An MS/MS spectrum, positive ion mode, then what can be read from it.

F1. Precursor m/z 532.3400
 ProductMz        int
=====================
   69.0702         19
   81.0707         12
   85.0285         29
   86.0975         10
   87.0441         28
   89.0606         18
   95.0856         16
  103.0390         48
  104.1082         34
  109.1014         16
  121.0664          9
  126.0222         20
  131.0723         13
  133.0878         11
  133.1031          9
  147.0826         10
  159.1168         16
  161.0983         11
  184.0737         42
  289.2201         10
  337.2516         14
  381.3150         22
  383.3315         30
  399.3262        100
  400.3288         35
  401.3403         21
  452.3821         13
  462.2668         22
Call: [M+H]+ of LPC 19:3, C27H50NO7P (rule-based lipid annotation). tR 4.6 min.
Annotated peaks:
  69.0702: C5H9+
  81.0707: C6H9+
  85.0285: C4H5O2+
  86.0975: C5H12N+
  87.0441: C4H7O2+
  95.0856: C7H11+
  103.0390: C4H7O3+
  104.1082: C5H14NO+
  109.1014: C8H13+
  131.0723: C9H9N+•
  159.1168: C12H15+
  184.0737: C5H15NO4P+
  381.3150: C20H46O4P+ (C7H5NO3 lost)

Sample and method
Species: Mus musculus
Instrument: Q Exactive
Material: feces
Method: RPLC positive mode Q Exactive
Treatment: intermittent hypoxia and hypercapnia
Health: obstructive sleep apnea model
Medium: high-fat diet
Genotype: Ldlr knockout
Time: age 11.5 weeks
Title: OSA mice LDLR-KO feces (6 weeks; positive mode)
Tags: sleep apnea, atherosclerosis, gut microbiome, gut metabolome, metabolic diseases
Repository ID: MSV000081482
